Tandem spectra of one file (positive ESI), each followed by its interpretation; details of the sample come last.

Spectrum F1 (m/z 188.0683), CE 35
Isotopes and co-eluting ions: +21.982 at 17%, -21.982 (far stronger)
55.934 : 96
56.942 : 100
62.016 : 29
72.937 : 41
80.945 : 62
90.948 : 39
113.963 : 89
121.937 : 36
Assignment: Unassigned. It comes off at 251 s.

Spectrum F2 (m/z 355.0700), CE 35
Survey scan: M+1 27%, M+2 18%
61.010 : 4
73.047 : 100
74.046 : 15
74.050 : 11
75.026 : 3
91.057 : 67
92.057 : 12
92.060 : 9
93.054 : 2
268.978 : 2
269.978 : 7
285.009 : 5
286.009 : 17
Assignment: Not annotated. It comes off at 276 s.

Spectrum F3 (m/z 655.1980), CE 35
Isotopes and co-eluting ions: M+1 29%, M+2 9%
110.060 : 5 [C6H8NO+]
141.018 : 2
152.070 : 100 [C8H10NO2+]
328.103 : 5
Assignment: Ion formula C28H35N2O16+; adduct and structure open. Likely class: Organooxygen compounds. It comes off at 223 s.
Candidates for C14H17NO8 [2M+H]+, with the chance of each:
- Acetaminophen glucuronide, CC(=O)Nc1ccc(OC2OC(C(=O)O)C(O)C(O)C2O)cc1 (30%)
- none of these (70%)

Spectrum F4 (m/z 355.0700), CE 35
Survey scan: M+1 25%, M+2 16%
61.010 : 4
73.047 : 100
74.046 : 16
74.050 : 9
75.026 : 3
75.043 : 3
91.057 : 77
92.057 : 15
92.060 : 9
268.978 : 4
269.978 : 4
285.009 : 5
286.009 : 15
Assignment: Unassigned. It comes off at 250 s.

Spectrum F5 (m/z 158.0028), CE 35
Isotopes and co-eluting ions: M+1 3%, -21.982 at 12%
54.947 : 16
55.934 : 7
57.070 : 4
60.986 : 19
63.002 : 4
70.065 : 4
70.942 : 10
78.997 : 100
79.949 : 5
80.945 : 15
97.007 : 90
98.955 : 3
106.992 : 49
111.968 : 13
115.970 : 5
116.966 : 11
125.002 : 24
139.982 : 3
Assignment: Unassigned. It comes off at 270 s.

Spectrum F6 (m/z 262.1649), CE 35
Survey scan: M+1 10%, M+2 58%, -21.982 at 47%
59.049 : 8 [C3H7O+]
60.081 : 8 [C3H10N+]
85.028 : 100 [C4H5O2+]
145.049 : 4
262.165 : 6 [C12H24NO5+ precursor]
Assignment: Level 3: CAR 5:0;O | C12H23NO5 | [M+H]+. The places of the oxygens and of any double bond are not determined. It comes off at 170 s.

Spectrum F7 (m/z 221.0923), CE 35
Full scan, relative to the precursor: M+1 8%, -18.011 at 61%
43.018 : 6 [C2H3O+]
55.054 : 5 [C4H7+]
59.933 : 4
73.028 : 5 [C3H5O2+]
79.054 : 7 [C6H7+]
80.945 : 5
82.028 : 6 [C4H4NO+]
87.043 : 5 [C4H7O2+]
94.065 : 6 [C6H8N+]
100.024 : 4
130.065 : 100 [C9H8N+]
132.044 : 57 [C8H6NO+]
139.134 : 4
157.076 : 27 [C10H9N2+]
158.060 : 47 [C10H8NO+]
175.086 : 36 [C10H11N2O+]
203.081 : 7 [C11H11N2O2+]
Assignment: Ion C11H13N2O3+, likely [M+H]+ of C11H12N2O3; structure open. It comes off at 154 s.
Candidates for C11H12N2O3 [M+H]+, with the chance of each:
- Oxindolylalanine, NC(CC1C(=O)Nc2ccccc21)C(=O)O (47%)
- O=C(O)C1CC2c3ccccc3NOC2N1 (7%)
- O=C(O)C1CC2(O)c3ccccc3NC2N1 (4%)
- O=C(O)C1NC2Nc3ccccc3C2C1O (4%)
- none of these (38%)

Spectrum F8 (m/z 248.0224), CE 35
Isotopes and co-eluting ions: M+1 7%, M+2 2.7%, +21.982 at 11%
60.044 : 3
80.049 : 12 [C5H6N+]
96.044 : 5 [C5H6NO+]
97.052 : 8
108.044 : 100 [C6H6NO+]
109.028 : 5
125.047 : 15 [C6H7NO2+•]
126.055 : 73 [C6H8NO2+]
127.039 : 2
168.065 : 57 [C8H10NO3+]
248.023 : 3 [C8H10NO6S+ precursor]
Assignment: Level 3: C8H9NO6S | [M+H]+ | CC(=O)Nc1ccc(OS(=O)(=O)O)cc1O or isomer. It comes off at 302 s.

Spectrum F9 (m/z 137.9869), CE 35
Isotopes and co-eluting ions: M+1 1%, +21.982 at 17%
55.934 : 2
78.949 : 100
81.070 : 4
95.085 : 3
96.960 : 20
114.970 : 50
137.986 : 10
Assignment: Unknown. It comes off at 202 s.

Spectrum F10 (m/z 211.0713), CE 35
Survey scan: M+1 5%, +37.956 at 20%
46.065 : 13
49.904 : 8
57.070 : 14
67.054 : 12 [C5H7+]
80.945 : 12
81.070 : 13 [C6H9+]
105.033 : 14 [C7H5O+]
109.052 : 17 [C6H7NO+•]
109.101 : 8
110.060 : 11 [C6H8NO+]
116.966 : 22
137.070 : 13 [C7H9N2O+]
165.065 : 100 [C8H9N2O2+]
211.071 : 20 [C9H11N2O4+ precursor]
Assignment: Ion C9H11N2O4+, likely [M+H]+ of C9H10N2O4; structure open. Likely class: Carboxylic acids and derivatives. It comes off at 304 s.

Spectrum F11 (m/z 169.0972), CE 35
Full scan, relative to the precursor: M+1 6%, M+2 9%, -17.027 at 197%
41.038 : 9 [C3H5+]
43.018 : 9 [C2H3O+]
55.934 : 3
56.049 : 11 [C3H6N+]
58.065 : 100 [C3H8N+]
67.054 : 4
68.049 : 3
80.945 : 6
81.070 : 8 [C6H9+]
81.945 : 10
84.044 : 20 [C4H6NO+]
96.080 : 14 [C6H10N+]
99.955 : 3
109.064 : 5 [C7H9O+]
116.966 : 6
117.966 : 7
124.075 : 10 [C7H10NO+]
128.019 : 3
Assignment: Ion formula C8H13N2O2+; adduct and structure open. It comes off at 233 s.

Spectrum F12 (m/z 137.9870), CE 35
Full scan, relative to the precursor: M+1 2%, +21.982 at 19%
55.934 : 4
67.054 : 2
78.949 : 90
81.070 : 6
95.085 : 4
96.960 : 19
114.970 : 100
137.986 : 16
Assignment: Not annotated. It comes off at 157 s.

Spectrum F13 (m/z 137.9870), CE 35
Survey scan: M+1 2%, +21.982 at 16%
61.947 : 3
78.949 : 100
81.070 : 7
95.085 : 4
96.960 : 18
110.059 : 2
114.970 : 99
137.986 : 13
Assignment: No annotation. It comes off at 177 s.

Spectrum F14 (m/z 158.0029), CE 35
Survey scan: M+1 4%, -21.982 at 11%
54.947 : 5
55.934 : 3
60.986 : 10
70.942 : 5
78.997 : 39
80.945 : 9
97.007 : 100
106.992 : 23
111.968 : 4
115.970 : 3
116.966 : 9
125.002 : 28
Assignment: No confident match or formula. It comes off at 161 s.

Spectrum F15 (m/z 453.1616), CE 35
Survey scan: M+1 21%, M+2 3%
123.066 : 11 [C5H7N4+]
261.098 : 5 [C12H13N4O3+]
262.106 : 7 [C14H16NO4+]
277.129 : 100 [C13H17N4O3+]
453.161 : 7 [C19H25N4O9+ precursor]
Assignment: Ion C19H25N4O9+, likely [M+H]+ of C19H24N4O9; structure open. Likely class: Organooxygen compounds. It comes off at 313 s.

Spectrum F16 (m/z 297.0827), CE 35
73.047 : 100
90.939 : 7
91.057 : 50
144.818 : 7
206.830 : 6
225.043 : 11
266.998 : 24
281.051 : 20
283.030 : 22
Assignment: No annotation. It comes off at 171 s.

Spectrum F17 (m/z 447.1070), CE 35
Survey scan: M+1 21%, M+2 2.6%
85.028 : 5 [C4H5O2+]
113.023 : 3
140.016 : 100 [C6H6NOS+]
166.032 : 12 [C8H8NOS+]
182.027 : 69 [C8H8NO2S+]
208.042 : 50 [C10H10NO2S+]
225.069 : 10 [C10H13N2O2S+]
254.048 : 7 [C11H12NO4S+]
271.074 : 64 [C11H15N2O4S+]
Assignment: Ion C17H23N2O10S+, likely [M+H]+ of C17H22N2O10S; structure open. Likely class: Carboxylic acids and derivatives. It comes off at 153 s.
Candidates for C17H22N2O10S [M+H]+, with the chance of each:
- CC(=O)Nc1ccc(OC2OC(C(=O)O)C(O)C(O)C2O)c(SCC(N)C(=O)O)c1 (in silico) (9%)
- CC(=O)Nc1ccc(O)c(SCC(N)C(=O)OC2OC(C(=O)O)C(O)C(O)C2O)c1 (in silico) (3%)
- none of these (88%)

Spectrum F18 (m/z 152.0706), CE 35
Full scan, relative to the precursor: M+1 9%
43.018 : 17 [C2H3O+]
65.038 : 25 [C5H5+]
82.065 : 4 [C5H8N+]
92.049 : 10 [C6H6N+]
93.033 : 7 [C6H5O+]
110.060 : 100 [C6H8NO+]
111.044 : 15 [C6H7O2+]
152.070 : 29 [C8H10NO2+ precursor]
Assignment: Acetaminophen, C8H9NO2, [M+H]+, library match (level 2). SMILES CC(=O)Nc1ccc(O)cc1 The spectrum does not separate it from 3-Acetamidophenol (CC(=O)Nc1cccc(O)c1). It comes off at 221 s.

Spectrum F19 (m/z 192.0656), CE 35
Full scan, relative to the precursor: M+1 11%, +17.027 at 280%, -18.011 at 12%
43.018 : 7 [C2H3O+]
45.033 : 10 [C2H5O+]
56.965 : 24
77.038 : 7 [C6H5+]
91.054 : 22 [C7H7+]
94.065 : 61 [C6H8N+]
95.049 : 9 [C6H7O+]
98.975 : 7
99.007 : 32 [C4H3O3+]
104.049 : 43 [C7H6N+]
110.060 : 11 [C6H8NO+]
118.065 : 16 [C8H8N+]
120.044 : 12 [C7H6NO+]
128.049 : 9 [C9H6N+]
132.044 : 23 [C8H6NO+]
146.060 : 100 [C9H8NO+]
150.055 : 14 [C8H8NO2+]
174.055 : 10 [C10H8NO2+]
Assignment: Ion formula C10H10NO3+; adduct and structure open. It comes off at 219 s.

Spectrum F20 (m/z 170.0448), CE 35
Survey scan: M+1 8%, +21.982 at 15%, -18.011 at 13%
55.934 : 11
82.942 : 4
95.012 : 100 [C5H3O2+]
96.961 : 4
114.971 : 6
118.963 : 3
124.039 : 6 [C6H6NO2+]
128.950 : 2
Assignment: Ion formula C7H8NO4+; adduct and structure open. Likely class: Carboxylic acids and derivatives. It comes off at 307 s.

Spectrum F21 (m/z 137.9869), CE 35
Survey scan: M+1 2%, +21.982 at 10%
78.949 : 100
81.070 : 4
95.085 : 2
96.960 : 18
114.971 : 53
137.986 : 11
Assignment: Unassigned. It comes off at 300 s.

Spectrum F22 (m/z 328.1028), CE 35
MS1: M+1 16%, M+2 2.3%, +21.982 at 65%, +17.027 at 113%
73.028 : 3 [C3H5O2+]
85.028 : 7 [C4H5O2+]
95.013 : 2 [C5H3O2+]
110.060 : 25 [C6H8NO+]
113.023 : 3 [C5H5O3+]
141.018 : 5 [C6H5O4+]
152.070 : 100 [C8H10NO2+]
Assignment: [M+H]+, C14H17NO8, CC(=O)Nc1ccc(OC2OC(C(=O)O)C(O)C(O)C2O)cc1, Acetaminophen glucuronide [level 2] A positional isomer or stereoisomer could give the same spectrum. (Organic oxygen compounds / Organooxygen compounds). It comes off at 222 s.

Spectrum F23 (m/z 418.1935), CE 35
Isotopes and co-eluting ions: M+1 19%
72.081 : 100 [C4H10N+]
84.044 : 28 [C4H6NO+]
87.055 : 14 [C3H7N2O+]
102.055 : 10 [C4H8NO2+]
115.050 : 13 [C4H7N2O2+]
118.086 : 76 [C5H12NO2+]
129.102 : 56 [C6H13N2O+]
134.060 : 11 [C8H8NO+]
141.066 : 16 [C6H9N2O2+]
152.071 : 16 [C8H10NO2+]
169.061 : 87 [C7H9N2O3+]
175.108 : 54 [C7H15N2O3+]
198.087 : 27 [C8H12N3O3+]
224.001 : 18
232.129 : 22 [C9H18N3O4+]
238.083 : 15 [C12H14O5+•]
255.109 : 19 [C10H15N4O4+]
283.104 : 16 [C13H17NO6+•]
Assignment: Ion C16H28N5O8+, likely [M+H]+ of C16H27N5O8; structure open. It comes off at 218 s.
Candidates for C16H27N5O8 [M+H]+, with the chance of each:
- CC(C)C(NC(=O)CNC(=O)CNC(=O)CNC(=O)C(N)CCC(=O)O)C(=O)O (in silico) (21%)
- none of these (79%)

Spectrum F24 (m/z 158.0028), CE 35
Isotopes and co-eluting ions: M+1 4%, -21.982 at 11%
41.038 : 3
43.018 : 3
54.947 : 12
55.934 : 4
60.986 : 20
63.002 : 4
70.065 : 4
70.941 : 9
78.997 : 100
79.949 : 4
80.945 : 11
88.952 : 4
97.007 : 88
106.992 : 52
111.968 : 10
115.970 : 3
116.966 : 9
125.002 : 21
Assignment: No annotation. It comes off at 225 s.

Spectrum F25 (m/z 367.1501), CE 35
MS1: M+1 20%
130.065 : 28 [C9H8N+]
132.080 : 18 [C9H10N+]
144.080 : 83 [C10H10N+]
146.060 : 19 [C9H8NO+]
156.080 : 100 [C11H10N+]
160.075 : 28 [C10H10NO+]
168.080 : 32 [C12H10N+]
170.060 : 68 [C11H8NO+]
182.060 : 41 [C12H8NO+]
184.075 : 69 [C12H10NO+]
188.070 : 41 [C11H10NO2+]
202.086 : 48 [C12H12NO2+]
205.097 : 16
212.070 : 19
229.097 : 39 [C13H13N2O2+]
230.081 : 74 [C13H12NO3+]
247.107 : 54
367.149 : 18 [C17H23N2O7+ precursor]
Assignment: C17H22N2O7, [M+H]+: 1-beta-D-Glucopyranosyl-L-tryptophan or an isomer (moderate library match). NC(Cc1cn(C2OC(CO)C(O)C(O)C2O)c2ccccc12)C(=O)O. It comes off at 232 s.

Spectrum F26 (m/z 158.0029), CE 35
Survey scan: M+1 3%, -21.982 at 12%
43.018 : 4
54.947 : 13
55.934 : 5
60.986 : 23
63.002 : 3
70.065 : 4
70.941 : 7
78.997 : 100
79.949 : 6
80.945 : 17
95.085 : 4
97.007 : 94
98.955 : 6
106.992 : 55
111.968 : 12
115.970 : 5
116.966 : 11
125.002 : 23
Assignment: Unassigned. It comes off at 287 s.

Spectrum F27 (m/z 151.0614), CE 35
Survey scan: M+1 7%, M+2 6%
42.034 : 6 [C2H4N+]
43.018 : 4 [C2H3O+]
45.033 : 100 [C2H5O+]
55.029 : 17 [C2H3N2+]
67.054 : 4
68.982 : 13
79.054 : 3
82.013 : 12
82.040 : 11 [C3H4N3+]
86.992 : 24
89.059 : 7
94.040 : 19 [C4H4N3+]
100.024 : 18
105.003 : 10
110.008 : 5
110.035 : 44 [C4H4N3O+]
128.019 : 13
151.061 : 48 [C6H7N4O+ precursor]
Assignment: Ion formula C6H7N4O+; adduct and structure open. It comes off at 309 s.

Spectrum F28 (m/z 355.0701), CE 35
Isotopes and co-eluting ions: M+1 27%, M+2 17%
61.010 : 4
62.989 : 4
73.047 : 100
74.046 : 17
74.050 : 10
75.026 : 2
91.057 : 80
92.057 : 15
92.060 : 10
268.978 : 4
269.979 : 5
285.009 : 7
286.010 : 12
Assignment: Unknown. It comes off at 272 s.

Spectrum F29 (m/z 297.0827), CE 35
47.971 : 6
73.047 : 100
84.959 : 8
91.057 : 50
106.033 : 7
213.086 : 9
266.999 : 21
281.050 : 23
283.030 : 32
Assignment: No annotation. It comes off at 174 s.

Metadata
Source: Homo sapiens
Instrument: Thermo Orbitrap Fusion Lumos Tribrid
Time: day 28 after CAR T infusion
Method: reversed-phase positive
Clinical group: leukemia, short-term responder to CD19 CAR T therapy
Treatment: CD19 CAR T cell therapy
Material: bone marrow serum
Sample metadata: sample source: Bone marrow serum
Data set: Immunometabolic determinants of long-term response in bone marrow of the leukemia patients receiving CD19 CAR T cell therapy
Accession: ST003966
